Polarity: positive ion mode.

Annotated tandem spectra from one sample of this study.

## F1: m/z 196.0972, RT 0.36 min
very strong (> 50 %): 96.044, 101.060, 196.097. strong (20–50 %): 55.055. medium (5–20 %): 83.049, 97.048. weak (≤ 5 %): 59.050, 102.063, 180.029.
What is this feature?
Composition C10H14NO3+; not identified further.
Assigned peaks: 55.055 C4H7+ (C6H7NO3 lost); 83.049 C5H7O+ (C5H7NO2 lost); 96.044 C5H6NO+ (C5H8O2 lost); 101.060 C5H9O2+ (C5H5NO lost); 196.097 precursor
Possible structures for C10H13NO3 [M+H]+ (probability): 5-(4-oxo-1-pyridinyl)pentanoic acid, O=C(O)CCCCn1ccc(=O)cc1, p=0.14; O=C([O-])CCCC[n+]1cccc(O)c1 (in silico), p=0.03; none of these, p=0.83

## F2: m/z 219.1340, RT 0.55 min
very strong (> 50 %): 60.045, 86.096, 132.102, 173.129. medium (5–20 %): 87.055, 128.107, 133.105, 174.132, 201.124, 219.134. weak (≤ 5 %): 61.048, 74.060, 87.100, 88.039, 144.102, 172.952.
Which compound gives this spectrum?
[M+H]+, C9H18N2O4, CC(C)CC(NC(=O)C(N)CO)C(=O)O, Serylleucine [level 2] Ambiguous: Ser-Ile (CCC(C)C(NC(=O)C(N)CO)C(=O)O) fits too.
Assigned peaks: 60.045 C2H6NO+ (C7H13NO3 lost); 74.060 C3H8NO+ (C6H11NO3 lost); 86.096 C5H12N+ (C4H7NO4 lost); 87.055 C3H7N2O+ (C6H12O3 lost); 128.107 C7H14NO+ (C2H5NO3 lost); 132.102 C6H14NO2+ (C3H5NO2 lost); 144.102 C7H14NO2+ (C2H5NO2 lost); 173.129 C8H17N2O2+ (CH2O2 lost); 201.124 C9H17N2O3+ (H2O lost); 219.134 precursor

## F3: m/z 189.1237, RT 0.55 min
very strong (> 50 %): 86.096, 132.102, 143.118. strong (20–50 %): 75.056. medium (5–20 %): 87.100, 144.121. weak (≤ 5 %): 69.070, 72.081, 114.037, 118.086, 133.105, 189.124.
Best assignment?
Likely formula C8H16N2O3 ([M+H]+, ion C8H17N2O3+). Likely class: Carboxylic acids and derivatives.
Assigned peaks: 69.070 C5H9+ (C3H8N2O3 lost); 75.056 C2H7N2O+ (C6H10O2 lost); 86.096 C5H12N+ (C3H5NO3 lost); 132.102 C6H14NO2+ (C2H3NO lost); 143.118 C7H15N2O+ (CH2O2 lost); 189.124 precursor
Possible structures for C8H16N2O3 [M+H]+ (probability): Gly-Ile, CCC(C)C(NC(=O)CN)C(=O)O, p=0.15; Gly-Leu, CC(C)CC(NC(=O)CN)C(=O)O, p=0.12; none of these, p=0.73

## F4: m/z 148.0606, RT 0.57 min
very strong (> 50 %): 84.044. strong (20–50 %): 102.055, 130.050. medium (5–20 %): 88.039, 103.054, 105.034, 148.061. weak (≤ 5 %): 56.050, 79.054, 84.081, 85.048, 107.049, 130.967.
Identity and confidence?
[M+H]+, C5H9NO4, NC(CCC(=O)O)C(=O)O, glutamic acid [level 2].
Assigned peaks: 56.050 C3H6N+ (C2H4O4 lost); 84.044 C4H6NO+ (CH2O2 + H2O lost); 102.055 C4H8NO2+ (CH2O2 lost); 130.050 C5H8NO3+ (H2O lost); 148.061 precursor

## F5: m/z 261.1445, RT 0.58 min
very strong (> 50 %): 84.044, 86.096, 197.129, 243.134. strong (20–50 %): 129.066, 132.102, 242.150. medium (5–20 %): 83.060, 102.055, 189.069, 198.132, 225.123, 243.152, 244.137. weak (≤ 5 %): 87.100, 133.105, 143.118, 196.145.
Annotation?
Likely formula C11H20N2O5 ([M+H]+, ion C11H21N2O5+). Likely class: Carboxylic acids and derivatives.
Assigned peaks: 83.060 C4H7N2+ (C7H14O5 lost); 84.044 C4H6NO+ (C7H15NO4 lost); 86.096 C5H12N+ (C6H9NO5 lost); 102.055 C4H8NO2+ (C7H13NO3 lost); 129.066 C5H9N2O2+ (C6H12O3 lost); 132.102 C6H14NO2+ (C5H7NO3 lost); 143.118 C7H15N2O+ (C4H6O4 lost); 197.129 C10H17N2O2+ (CH2O2 + H2O lost); 225.123 C11H17N2O3+ (2 H2O lost); 243.134 C11H19N2O4+ (H2O lost)
Possible structures for C11H20N2O5 [M+H]+ (probability): glutamylisoleucine, CCC(C)C(NC(=O)C(N)CCC(=O)O)C(=O)O, p=0.43; Glu-Leu, CC(C)CC(NC(=O)C(N)CCC(=O)O)C(=O)O, p=0.03; gamma-Glu-Ile, CCC(C)C(NC(=O)CCC(N)C(=O)O)C(=O)O, p=0.03; none of these, p=0.51

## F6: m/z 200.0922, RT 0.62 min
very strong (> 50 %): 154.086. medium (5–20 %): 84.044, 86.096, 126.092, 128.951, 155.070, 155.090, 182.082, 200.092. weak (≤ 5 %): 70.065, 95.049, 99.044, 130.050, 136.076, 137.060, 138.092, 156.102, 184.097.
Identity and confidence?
Tentative composition C9H14NO4+. Likely class: Carboxylic acids and derivatives.
Assigned peaks: 84.044 C4H6NO+ (C5H8O3 lost); 86.096 C5H12N+ (C4H2O4 lost); 95.049 C6H7O+ (C3H7NO3 lost); 99.044 C5H7O2+ (C4H7NO2 lost); 126.092 C7H12NO+ (C2H2O3 lost); 137.060 C8H9O2+ (CH5NO2 lost); 154.086 C8H12NO2+ (CH2O2 lost); 155.070 C8H11O3+ (CH3NO lost); 156.102 C8H14NO2+ (CO2 lost); 182.082 C9H12NO3+ (H2O lost); 200.092 precursor

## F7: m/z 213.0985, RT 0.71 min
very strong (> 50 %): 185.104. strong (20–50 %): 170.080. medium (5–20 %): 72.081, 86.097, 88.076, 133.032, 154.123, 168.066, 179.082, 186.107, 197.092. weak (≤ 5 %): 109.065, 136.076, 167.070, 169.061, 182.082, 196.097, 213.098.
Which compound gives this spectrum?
Likely formula C8H12N4O3 ([M+H]+, ion C8H13N4O3+).
Assigned peaks: 72.081 C4H10N+ (C4H3N3O3 lost); 86.097 C5H12N+ (C3HN3O3 lost); 88.076 C4H10NO+ (C4H3N3O2 lost); 169.061 C7H9N2O3+ (CH4N2 lost); 170.080 C6H10N4O2+•; 185.104 C7H13N4O2+ (CO lost); 213.098 precursor
Possible structures for C8H12N4O3 [M+H]+ (probability): CN(C=O)c1c(N)n(C)c(=O)n(C)c1=O, p=0.48; none of these, p=0.52

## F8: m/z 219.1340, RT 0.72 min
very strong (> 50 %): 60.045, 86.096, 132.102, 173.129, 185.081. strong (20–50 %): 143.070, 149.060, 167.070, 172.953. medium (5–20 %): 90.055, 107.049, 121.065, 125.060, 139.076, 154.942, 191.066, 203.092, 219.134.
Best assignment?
Likely formula C9H18N2O4 ([M+H]+, ion C9H19N2O4+).
Assigned peaks: 60.045 C2H6NO+ (C7H13NO3 lost); 86.096 C5H12N+ (C4H7NO4 lost); 90.055 C3H8NO2+ (C6H11NO2 lost); 107.049 C7H7O+ (C2H12N2O3 lost); 121.065 C8H9O+ (CH10N2O3 lost); 125.060 C7H9O2+ (C2H10N2O2 lost); 132.102 C6H14NO2+ (C3H5NO2 lost); 139.076 C8H11O2+ (CH8N2O2 lost); 143.070 C7H11O3+ (C2H8N2O lost); 173.129 C8H17N2O2+ (CH2O2 lost); 219.134 precursor

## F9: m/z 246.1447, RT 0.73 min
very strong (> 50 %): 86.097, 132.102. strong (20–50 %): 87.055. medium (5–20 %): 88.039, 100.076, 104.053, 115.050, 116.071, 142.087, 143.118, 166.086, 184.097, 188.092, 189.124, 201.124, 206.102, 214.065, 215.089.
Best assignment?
Likely formula C10H19N3O4 ([M+H]+, ion C10H20N3O4+). Likely class: Carboxylic acids and derivatives.
Assigned peaks: 86.097 C5H12N+ (C5H8N2O4 lost); 87.055 C3H7N2O+ (C7H13NO3 lost); 88.039 C3H6NO2+ (C7H14N2O2 lost); 100.076 C5H10NO+ (C5H10N2O3 lost); 115.050 C4H7N2O2+ (C6H13NO2 lost); 116.071 C5H10NO2+ (C5H10N2O2 lost); 132.102 C6H14NO2+ (C4H6N2O2 lost); 142.087 C7H12NO2+ (C3H8N2O2 lost); 143.118 C7H15N2O+ (C3H5NO3 lost); 166.086 C9H12NO2+ (CH8N2O2 lost); 184.097 C9H14NO3+ (CH6N2O lost); 188.092 C8H14NO4+ (C2H6N2 lost); 189.124 C8H17N2O3+ (C2H3NO lost); 201.124 C9H17N2O3+ (CH3NO lost)
Possible structures for C10H19N3O4 [M+H]+ (probability): Gly-Gly-Ile, CCC(C)C(NC(=O)CNC(=O)CN)C(=O)O, p=0.11; Gly-Gly-Leu, CC(C)CC(NC(=O)CNC(=O)CN)C(=O)O, p=0.07; none of these, p=0.82

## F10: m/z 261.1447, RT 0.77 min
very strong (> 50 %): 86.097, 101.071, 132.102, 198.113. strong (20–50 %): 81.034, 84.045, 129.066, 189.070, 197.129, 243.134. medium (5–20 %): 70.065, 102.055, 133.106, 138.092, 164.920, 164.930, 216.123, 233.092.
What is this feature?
Likely formula C11H20N2O5 ([M+H]+, ion C11H21N2O5+).
Assigned peaks: 70.065 C4H8N+ (C7H13NO5 lost); 81.034 C5H5O+ (C6H16N2O4 lost); 84.045 C4H6NO+ (C7H15NO4 lost); 86.097 C5H12N+ (C6H9NO5 lost); 101.071 C4H9N2O+ (C7H12O4 lost); 102.055 C4H8NO2+ (C7H13NO3 lost); 129.066 C5H9N2O2+ (C6H12O3 lost); 132.102 C6H14NO2+ (C5H7NO3 lost); 138.092 C8H12NO+ (C3H9NO4 lost); 197.129 C10H17N2O2+ (CH2O2 + H2O lost); 198.113 C10H16NO3+ (CH5NO2 lost); 216.123 C10H18NO4+ (CH3NO lost); 243.134 C11H19N2O4+ (H2O lost)
Possible structures for C11H20N2O5 [M+H]+ (probability): gamma-Glutamylleucine, CC(C)CC(NC(=O)CCC(N)C(=O)O)C(=O)O, p=0.08; Glu-Leu, CC(C)CC(NC(=O)C(N)CCC(=O)O)C(=O)O, p=0.03; gamma-Glu-Ile, CCC(C)C(NC(=O)CCC(N)C(=O)O)C(=O)O, p=0.03; glutamylisoleucine, CCC(C)C(NC(=O)C(N)CCC(=O)O)C(=O)O, p=0.03; none of these, p=0.83

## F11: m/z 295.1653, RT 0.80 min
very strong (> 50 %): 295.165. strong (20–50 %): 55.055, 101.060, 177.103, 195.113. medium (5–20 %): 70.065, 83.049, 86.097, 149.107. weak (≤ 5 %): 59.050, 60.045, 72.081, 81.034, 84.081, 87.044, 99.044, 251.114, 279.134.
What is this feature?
Composition C15H23N2O4+; not identified further.
Assigned peaks: 55.055 C4H7+; 59.050 C3H7O+; 60.045 C2H6NO+; 70.065 C4H8N+; 72.081 C4H10N+; 81.034 C5H5O+; 83.049 C5H7O+; 84.081 C5H10N+; 86.097 C5H12N+; 87.044 C4H7O2+; 99.044 C5H7O2+ (C10H16N2O2 lost); 101.060 C5H9O2+ (C10H14N2O2 lost); 149.107 C9H13N2+ (C6H10O4 lost); 177.103 C10H13N2O+ (C5H10O3 lost); 195.113 C10H15N2O2+ (C5H8O2 lost); 279.134 C14H19N2O4+ (CH4 lost); 295.165 precursor

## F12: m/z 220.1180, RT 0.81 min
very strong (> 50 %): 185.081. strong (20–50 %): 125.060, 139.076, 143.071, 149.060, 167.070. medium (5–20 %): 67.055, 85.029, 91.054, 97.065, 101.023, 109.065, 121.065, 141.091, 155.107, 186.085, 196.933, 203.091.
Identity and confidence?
Composition C9H18NO5+; not identified further.
Assigned peaks: 67.055 C5H7+ (C4H11NO5 lost); 85.029 C4H5O2+ (C5H13NO3 lost); 91.054 C7H7+ (C2H11NO5 lost); 97.065 C6H9O+ (C3H9NO4 lost); 101.023 C4H5O3+ (C5H13NO2 lost); 109.065 C7H9O+ (C2H9NO4 lost); 121.065 C8H9O+ (CH9NO4 lost); 125.060 C7H9O2+ (C2H9NO3 lost); 139.076 C8H11O2+ (CH7NO3 lost); 141.091 C8H13O2+ (CH5NO3 lost); 143.071 C7H11O3+ (C2H7NO2 lost); 149.060 C9H9O2+ (H9NO3 lost); 167.070 C9H11O3+ (2 H2O + NH3 lost); 185.081 C9H13O4+ (H2O + NH3 lost); 203.091 C9H15O5+ (NH3 lost)

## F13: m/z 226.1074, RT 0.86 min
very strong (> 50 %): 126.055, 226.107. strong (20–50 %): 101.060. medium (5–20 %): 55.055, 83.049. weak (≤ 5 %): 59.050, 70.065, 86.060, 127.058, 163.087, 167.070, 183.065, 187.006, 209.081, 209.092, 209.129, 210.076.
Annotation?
Likely formula C11H15NO4 ([M+H]+, ion C11H16NO4+).
Assigned peaks: 55.055 C4H7+ (C7H9NO4 lost); 83.049 C5H7O+ (C6H9NO3 lost); 101.060 C5H9O2+ (C6H7NO2 lost); 126.055 C6H8NO2+ (C5H8O2 lost); 226.107 precursor
Possible structures for C11H15NO4 [M+H]+ (probability): 5-(3-hydroxy-2-methyl-4-oxo-1-pyridinyl)pentanoic acid, Cc1c(O)c(=O)ccn1CCCCC(=O)O, p=0.17; Cc1cc(O)cc(=O)n1CCCCC(=O)O (in silico), p=0.06; none of these, p=0.77

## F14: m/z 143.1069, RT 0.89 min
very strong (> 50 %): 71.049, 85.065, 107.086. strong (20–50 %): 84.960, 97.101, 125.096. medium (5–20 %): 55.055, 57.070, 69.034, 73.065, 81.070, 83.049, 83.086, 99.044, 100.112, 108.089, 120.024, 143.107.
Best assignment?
Composition C8H15O2+; not identified further.
Assigned peaks: 55.055 C4H7+ (C4H8O2 lost); 57.070 C4H9+ (C4H6O2 lost); 69.034 C4H5O+ (C4H10O lost); 71.049 C4H7O+ (C4H8O lost); 73.065 C4H9O+ (C4H6O lost); 81.070 C6H9+ (C2H6O2 lost); 83.049 C5H7O+ (C3H8O lost); 83.086 C6H11+ (C2H4O2 lost); 85.065 C5H9O+ (C3H6O lost); 97.101 C7H13+ (CH2O2 lost); 99.044 C5H7O2+ (C3H8 lost); 107.086 C8H11+ (2 H2O lost); 125.096 C8H13O+ (H2O lost); 143.107 precursor

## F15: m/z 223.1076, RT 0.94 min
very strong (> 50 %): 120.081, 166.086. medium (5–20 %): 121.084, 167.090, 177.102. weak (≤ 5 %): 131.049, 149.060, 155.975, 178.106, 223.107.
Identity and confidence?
[M+H]+ of Glycyl-L-phenylalanine (C11H14N2O3); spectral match. NCC(=O)NC(Cc1ccccc1)C(=O)O.
Assigned peaks: 120.081 C8H10N+ phenylalanine immonium; 131.049 C9H7O+ (C2H8N2O2 lost); 149.060 C9H9O2+ (C2H6N2O lost); 166.086 C9H12NO2+ (C2H3NO lost); 177.102 C10H13N2O+ (CH2O2 lost); 223.107 precursor

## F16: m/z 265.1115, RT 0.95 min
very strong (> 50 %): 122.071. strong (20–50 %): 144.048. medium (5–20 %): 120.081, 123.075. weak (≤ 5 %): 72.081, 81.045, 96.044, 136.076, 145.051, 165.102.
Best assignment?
Composition C12H17N4OS+; not identified further. Likely class: Diazines.
Assigned peaks: 120.081 C8H10N+ (C4H7N3OS lost); 122.071 C6H8N3+ (C6H9NOS lost); 144.048 C6H10NOS+ (C6H7N3 lost); 165.102 C9H13N2O+ (C3H4N2S lost)

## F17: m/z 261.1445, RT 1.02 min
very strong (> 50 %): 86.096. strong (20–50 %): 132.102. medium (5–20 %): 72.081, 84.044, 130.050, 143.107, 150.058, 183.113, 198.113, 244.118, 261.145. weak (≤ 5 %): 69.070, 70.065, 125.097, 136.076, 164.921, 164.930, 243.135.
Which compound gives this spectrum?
Formula C11H20N2O5, ion [M+H]+. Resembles gamma-Glutamylleucine (CC(C)CC(NC(=O)CCC(N)C(=O)O)C(=O)O) but not peak for peak; possibly an isomer.
Assigned peaks: 84.044 C4H6NO+ (C7H15NO4 lost); 86.096 C5H12N+ (C6H9NO5 lost); 130.050 C5H8NO3+ (C6H13NO2 lost); 132.102 C6H14NO2+ (C5H7NO3 lost); 198.113 C10H16NO3+ (CH5NO2 lost); 243.135 C11H19N2O4+ (H2O lost); 244.118 C11H18NO5+ (NH3 lost); 261.145 precursor

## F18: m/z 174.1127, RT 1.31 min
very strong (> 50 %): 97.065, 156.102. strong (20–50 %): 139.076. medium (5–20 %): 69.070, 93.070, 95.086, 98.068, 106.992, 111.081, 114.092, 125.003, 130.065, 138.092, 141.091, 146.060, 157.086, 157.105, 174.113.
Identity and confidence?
Composition C8H16NO3+; not identified further.
Assigned peaks: 69.070 C5H9+ (C3H7NO3 lost); 93.070 C7H9+ (CH7NO3 lost); 95.086 C7H11+ (CH5NO3 lost); 97.065 C6H9O+ (C2H7NO2 lost); 111.081 C7H11O+ (CH5NO2 lost); 114.092 C6H12NO+ (C2H4O2 lost); 138.092 C8H12NO+ (2 H2O lost); 139.076 C8H11O2+ (H2O + NH3 lost); 156.102 C8H14NO2+ (H2O lost); 157.086 C8H13O3+ (NH3 lost); 174.113 precursor

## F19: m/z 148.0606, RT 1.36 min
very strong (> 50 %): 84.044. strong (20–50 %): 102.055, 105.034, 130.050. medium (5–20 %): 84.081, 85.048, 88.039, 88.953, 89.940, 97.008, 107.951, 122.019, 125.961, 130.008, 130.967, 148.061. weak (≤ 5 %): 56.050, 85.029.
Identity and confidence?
[M+H]+ of C5H9NO4: glutamic acid, NC(CCC(=O)O)C(=O)O. Likely class: Carboxylic acids and derivatives.
Assigned peaks: 56.050 C3H6N+ (C2H4O4 lost); 84.044 C4H6NO+ (CH2O2 + H2O lost); 85.029 C4H5O2+ (CH5NO2 lost); 88.039 C3H6NO2+ (C2H4O2 lost); 102.055 C4H8NO2+ (CH2O2 lost); 130.050 C5H8NO3+ (H2O lost); 148.061 precursor
Possible structures for C5H9NO4 [M+H]+ (probability): glutamic acid, NC(CCC(=O)O)C(=O)O, p=0.92; none of these, p=0.08

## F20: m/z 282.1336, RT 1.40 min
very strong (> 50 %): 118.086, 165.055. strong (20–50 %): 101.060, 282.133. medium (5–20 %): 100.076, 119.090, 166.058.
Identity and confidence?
Tentative composition C14H20NO5+.
Assigned peaks: 100.076 C5H10NO+ (C9H10O4 lost); 101.060 C5H9O2+ (C9H11NO3 lost); 118.086 C5H12NO2+ (C9H8O3 lost); 165.055 C9H9O3+ (C5H11NO2 lost); 282.133 precursor

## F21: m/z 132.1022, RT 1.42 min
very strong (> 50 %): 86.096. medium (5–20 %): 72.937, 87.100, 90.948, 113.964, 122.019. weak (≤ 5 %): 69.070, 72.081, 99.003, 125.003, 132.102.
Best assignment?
Likely formula C6H13NO2 ([M+H]+, ion C6H14NO2+).
Assigned peaks: 69.070 C5H9+ (CH5NO2 lost); 86.096 C5H12N+ (CH2O2 lost); 132.102 precursor
Possible structures for C6H13NO2 [M+H]+ (probability): Leucine, CC(C)CC(N)C(=O)O, p=0.11; Isoleucine, CCC(C)C(N)C(=O)O, p=0.11; Norleucine, CCCCC(N)C(=O)O, p=0.05; none of these, p=0.73

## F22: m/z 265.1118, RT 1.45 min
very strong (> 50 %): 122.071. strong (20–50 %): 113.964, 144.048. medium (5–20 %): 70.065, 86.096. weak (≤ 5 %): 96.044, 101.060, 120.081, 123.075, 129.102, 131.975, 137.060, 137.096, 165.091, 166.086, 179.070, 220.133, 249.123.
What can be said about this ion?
Composition C12H17N4OS+; not identified further.
Assigned peaks: 70.065 C4H8N+ (C8H9N3OS lost); 86.096 C5H12N+ (C7H5N3OS lost); 122.071 C6H8N3+ (C6H9NOS lost); 144.048 C6H10NOS+ (C6H7N3 lost)

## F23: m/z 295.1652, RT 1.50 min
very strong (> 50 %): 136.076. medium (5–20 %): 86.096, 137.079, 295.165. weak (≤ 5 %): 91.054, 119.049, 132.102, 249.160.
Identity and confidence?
Neutral formula C15H22N2O4 ([M+H]+); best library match H-Tyr-Leu-OH, SMILES CC(C)CC(NC(=O)C(N)Cc1ccc(O)cc1)C(=O)O. Ambiguous: H-Tyr-Ile-OH (CCC(C)C(NC(=O)C(N)Cc1ccc(O)cc1)C(=O)O) fits too.
Assigned peaks: 86.096 C5H12N+; 91.054 C7H7+; 119.049 C8H7O+ (C7H16N2O3 lost); 132.102 C6H14NO2+ (C9H9NO2 lost); 136.076 C8H10NO+ (C7H13NO3 lost); 249.160 C14H21N2O2+ (CH2O2 lost); 295.165 precursor

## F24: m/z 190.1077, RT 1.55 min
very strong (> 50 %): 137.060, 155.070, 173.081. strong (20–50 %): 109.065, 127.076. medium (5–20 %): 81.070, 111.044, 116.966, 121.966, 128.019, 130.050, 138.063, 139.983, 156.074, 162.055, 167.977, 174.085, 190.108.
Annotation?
Likely formula C8H12O4 ([M+NH4]+, ion C8H16NO4+).
Assigned peaks: 81.070 C6H9+ (C2H7NO4 lost); 109.065 C7H9O+ (CH7NO3 lost); 111.044 C6H7O2+ (C2H9NO2 lost); 127.076 C7H11O2+ (CH5NO2 lost); 137.060 C8H9O2+ (2 H2O + NH3 lost); 155.070 C8H11O3+ (H2O + NH3 lost); 173.081 C8H13O4+ (NH3 lost); 190.108 precursor

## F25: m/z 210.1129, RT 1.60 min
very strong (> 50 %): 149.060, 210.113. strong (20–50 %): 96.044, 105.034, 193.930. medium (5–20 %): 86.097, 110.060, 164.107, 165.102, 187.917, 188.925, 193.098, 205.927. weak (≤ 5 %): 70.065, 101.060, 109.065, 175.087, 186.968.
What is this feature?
Composition C11H16NO3+; not identified further.
Assigned peaks: 70.065 C4H8N+ (C7H8O3 lost); 86.097 C5H12N+ (C6H4O3 lost); 96.044 C5H6NO+ (C6H10O2 lost); 101.060 C5H9O2+ (C6H7NO lost); 105.034 C7H5O+ (C4H11NO2 lost); 109.065 C7H9O+ (C4H7NO2 lost); 110.060 C6H8NO+ (C5H8O2 lost); 149.060 C9H9O2+ (C2H7NO lost); 164.107 C10H14NO+ (CH2O2 lost); 210.113 precursor

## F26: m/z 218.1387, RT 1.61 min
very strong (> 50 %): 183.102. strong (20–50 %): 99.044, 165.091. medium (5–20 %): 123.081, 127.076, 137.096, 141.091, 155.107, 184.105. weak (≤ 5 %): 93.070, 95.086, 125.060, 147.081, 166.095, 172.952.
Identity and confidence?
Likely formula C10H16O4 ([M+NH4]+, ion C10H20NO4+).
Assigned peaks: 99.044 C5H7O2+ (C5H13NO2 lost); 123.081 C8H11O+ (C2H9NO3 lost); 127.076 C7H11O2+ (C3H9NO2 lost); 137.096 C9H13O+ (CH7NO3 lost); 141.091 C8H13O2+ (C2H7NO2 lost); 155.107 C9H15O2+ (CH5NO2 lost); 165.091 C10H13O2+ (2 H2O + NH3 lost); 183.102 C10H15O3+ (H2O + NH3 lost)
Possible structures for C10H16O4 [M+NH4]+ (probability): 6,9-dioxo-decanoic acid, CC(=O)CCC(=O)CCCCC(=O)O, p=0.18; none of these, p=0.82

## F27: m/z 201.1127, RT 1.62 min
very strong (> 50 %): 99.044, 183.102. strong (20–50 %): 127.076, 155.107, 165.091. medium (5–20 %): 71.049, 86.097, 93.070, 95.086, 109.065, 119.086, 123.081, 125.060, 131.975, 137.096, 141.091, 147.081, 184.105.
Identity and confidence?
Composition C10H17O4+; not identified further.
Assigned peaks: 71.049 C4H7O+ (C6H10O3 lost); 93.070 C7H9+ (C3H8O4 lost); 95.086 C7H11+ (C3H6O4 lost); 99.044 C5H7O2+ (C5H10O2 lost); 109.065 C7H9O+ (C3H8O3 lost); 119.086 C9H11+ (CH6O4 lost); 123.081 C8H11O+ (C2H6O3 lost); 125.060 C7H9O2+ (C3H8O2 lost); 127.076 C7H11O2+ (C3H6O2 lost); 137.096 C9H13O+ (CH2O2 + H2O lost); 141.091 C8H13O2+ (C2H4O2 lost); 147.081 C10H11O+ (3 H2O lost); 155.107 C9H15O2+ (CH2O2 lost); 165.091 C10H13O2+ (2 H2O lost); 183.102 C10H15O3+ (H2O lost)

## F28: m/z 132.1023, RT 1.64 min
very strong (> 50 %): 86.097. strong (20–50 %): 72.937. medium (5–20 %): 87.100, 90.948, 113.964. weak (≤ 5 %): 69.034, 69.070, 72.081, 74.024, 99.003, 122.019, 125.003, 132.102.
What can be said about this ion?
Likely formula C6H13NO2 ([M+H]+, ion C6H14NO2+). Likely class: Carboxylic acids and derivatives.
Assigned peaks: 69.070 C5H9+ (CH5NO2 lost); 86.097 C5H12N+ (CH2O2 lost); 132.102 precursor
Possible structures for C6H13NO2 [M+H]+ (probability): Leucine, CC(C)CC(N)C(=O)O, p=0.23; Isoleucine, CCC(C)C(N)C(=O)O, p=0.12; Norleucine, CCCCC(N)C(=O)O, p=0.05; none of these, p=0.60

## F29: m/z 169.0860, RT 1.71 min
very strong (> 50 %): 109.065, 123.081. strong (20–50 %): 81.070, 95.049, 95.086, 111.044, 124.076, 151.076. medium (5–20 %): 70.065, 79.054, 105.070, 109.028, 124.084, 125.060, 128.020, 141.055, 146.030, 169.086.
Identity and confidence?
Composition C9H13O3+; not identified further.
Assigned peaks: 79.054 C6H7+ (C3H6O3 lost); 81.070 C6H9+ (C3H4O3 lost); 95.049 C6H7O+ (C3H6O2 lost); 95.086 C7H11+ (C2H2O3 lost); 105.070 C8H9+ (CH2O2 + H2O lost); 109.028 C6H5O2+ (C3H8O lost); 109.065 C7H9O+ (C2H4O2 lost); 111.044 C6H7O2+ (C3H6O lost); 123.081 C8H11O+ (CH2O2 lost); 125.060 C7H9O2+ (C2H4O lost); 141.055 C7H9O3+ (C2H4 lost); 151.076 C9H11O2+ (H2O lost); 169.086 precursor
